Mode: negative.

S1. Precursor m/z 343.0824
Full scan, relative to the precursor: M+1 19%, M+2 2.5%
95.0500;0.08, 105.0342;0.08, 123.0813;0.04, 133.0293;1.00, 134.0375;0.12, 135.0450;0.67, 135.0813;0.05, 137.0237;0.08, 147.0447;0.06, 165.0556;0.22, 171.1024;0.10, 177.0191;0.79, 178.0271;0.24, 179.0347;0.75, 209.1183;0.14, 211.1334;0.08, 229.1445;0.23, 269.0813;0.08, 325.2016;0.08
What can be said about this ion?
Likely formula C18H16O7 ([M-H]-, ion C18H15O7-). tR 8.7 min. Energy setting: 30.
Chance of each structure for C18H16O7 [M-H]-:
  O=C(O)C=Cc1ccc2c(c1)OC(CO)C(c1ccc(O)c(O)c1)O2, p=0.11
  Isoamericanoic acid A, O=C(O)C=Cc1ccc2c(c1)OC(c1ccc(O)c(O)c1)C(CO)O2, p=0.11
  something else, p=0.78
Peak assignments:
  269.0813 C16H13O4- (loss of C2H2O3)
  179.0347 C9H7O4-
  178.0271 C9H6O4-•
  177.0191 C9H5O4-
  165.0556 C9H9O3-
  147.0447 C9H7O2-
  137.0237 C7H5O3-
  135.0450 C8H7O2-
  134.0375 C8H6O2-•
  133.0293 C8H5O2-
  105.0342 C7H5O-
  95.0500 C6H7O-

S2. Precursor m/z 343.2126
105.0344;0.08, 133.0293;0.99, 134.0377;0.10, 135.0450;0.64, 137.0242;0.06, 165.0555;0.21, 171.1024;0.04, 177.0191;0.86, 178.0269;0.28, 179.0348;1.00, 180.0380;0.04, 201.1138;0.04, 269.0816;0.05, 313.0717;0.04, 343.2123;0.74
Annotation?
Likely formula C18H32O6 ([M-H]-, ion C18H31O6-). tR 8.4 min. Energy setting: 30.
Peak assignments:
  343.2123 C18H31O6- precursor
  201.1138 C10H17O4-
  179.0348 C9H7O4-
  171.1024 C9H15O3-
  165.0555 C9H9O3-
  137.0242 C7H5O3-
  135.0450 C8H7O2-
  134.0377 C8H6O2-•
  133.0293 C8H5O2-
  105.0344 C7H5O-

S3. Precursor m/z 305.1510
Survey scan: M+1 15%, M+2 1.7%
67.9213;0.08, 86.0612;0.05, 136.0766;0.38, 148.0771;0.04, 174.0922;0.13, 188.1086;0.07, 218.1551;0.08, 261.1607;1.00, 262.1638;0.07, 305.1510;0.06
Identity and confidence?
Likely formula C16H22N2O4 ([M-H]-, ion C16H21N2O4-). tR 8.6 min. Energy setting: 30.
Peak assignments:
  305.1510 C16H21N2O4- precursor
  261.1607 C15H21N2O2- (loss of CO2)
  218.1551 C14H20NO- (loss of C2HNO3)
  188.1086 C12H14NO-
  174.0922 C11H12NO-
  148.0771 C9H10NO-
  136.0766 C8H10NO-
  86.0612 C4H8NO-

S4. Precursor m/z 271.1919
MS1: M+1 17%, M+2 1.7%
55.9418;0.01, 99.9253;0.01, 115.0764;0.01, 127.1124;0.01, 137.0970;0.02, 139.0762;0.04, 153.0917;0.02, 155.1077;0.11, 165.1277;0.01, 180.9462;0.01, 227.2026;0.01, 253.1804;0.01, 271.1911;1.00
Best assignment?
Likely formula C15H28O4 ([M-H]-, ion C15H27O4-). tR 8.7 min. Energy setting: 30.
Peak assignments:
  271.1911 C15H27O4- precursor
  253.1804 C15H25O3- (loss of H2O)
  165.1277 C11H17O-
  155.1077 C9H15O2-
  153.0917 C9H13O2-
  139.0762 C8H11O2-
  137.0970 C9H13O-
  127.1124 C8H15O-
  115.0764 C6H11O2-

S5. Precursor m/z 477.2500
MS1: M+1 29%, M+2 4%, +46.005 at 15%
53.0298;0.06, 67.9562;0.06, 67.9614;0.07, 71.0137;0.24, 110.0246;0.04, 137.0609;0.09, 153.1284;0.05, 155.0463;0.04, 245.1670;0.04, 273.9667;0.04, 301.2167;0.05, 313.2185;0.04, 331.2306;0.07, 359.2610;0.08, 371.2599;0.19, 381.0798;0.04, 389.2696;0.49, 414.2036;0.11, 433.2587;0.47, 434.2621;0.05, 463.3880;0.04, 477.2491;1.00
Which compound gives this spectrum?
Likely formula C26H38O8 ([M-H]-, ion C26H37O8-). tR 8.5 min. Energy setting: 30.
Peak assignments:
  477.2491 C26H37O8- precursor
  433.2587 C25H37O6- (loss of CO2)
  414.2036 C24H30O6-•
  389.2696 C24H37O4- (loss of C2O4)
  371.2599 C24H35O3-
  301.2167 C20H29O2-
  153.1284 C10H17O-
  137.0609 C8H9O2-
  71.0137 C3H3O2-

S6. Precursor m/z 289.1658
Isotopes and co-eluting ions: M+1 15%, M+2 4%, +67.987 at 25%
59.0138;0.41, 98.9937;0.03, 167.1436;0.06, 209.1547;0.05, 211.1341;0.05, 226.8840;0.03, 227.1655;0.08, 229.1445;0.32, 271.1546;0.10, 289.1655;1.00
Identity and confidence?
Composition C14H25O6-; not identified further. tR 8.7 min. Energy setting: 30.
Peak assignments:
  289.1655 C14H25O6- precursor
  271.1546 C14H23O5- (loss of H2O)
  229.1445 C12H21O4- (loss of C2H4O2)
  227.1655 C13H23O3- (loss of CH2O3)
  211.1341 C12H19O3- (loss of C2H6O3)
  209.1547 C13H21O2- (loss of CH4O4)
  167.1436 C11H19O-
  59.0138 C2H3O2-

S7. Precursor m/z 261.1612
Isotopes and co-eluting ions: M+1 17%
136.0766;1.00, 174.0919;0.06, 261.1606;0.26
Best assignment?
Best ion formula, uncertain: C15H21N2O2-. This ion alone may not settle the call. tR 8.6 min. Energy setting: 30.
Peak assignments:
  261.1606 C15H21N2O2- precursor
  174.0919 C11H12NO- (loss of C4H9NO)
  136.0766 C8H10NO-

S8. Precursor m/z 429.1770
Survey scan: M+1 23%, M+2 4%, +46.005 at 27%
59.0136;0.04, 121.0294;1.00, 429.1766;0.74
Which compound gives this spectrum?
Likely formula C20H30O10 ([M-H]-, ion C20H29O10-). Class: Benzene and substituted derivatives. tR 8.6 min. Energy setting: 30.
Chance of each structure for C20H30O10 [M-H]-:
  O=C(O)c1ccc(C(=O)OCCOCCOCCOCCOCCOCCO)cc1 (in silico), p=0.15
  O=C(O)c1cccc(C(=O)OCCOCCOCCOCCOCCOCCO)c1 (in silico), p=0.03
  something else, p=0.82
Peak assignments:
  429.1766 C20H29O10- precursor
  121.0294 C7H5O2-
  59.0136 C2H3O2-

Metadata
Mass spectrometer: Thermo Scientific Q Exactive Plus
MassIVE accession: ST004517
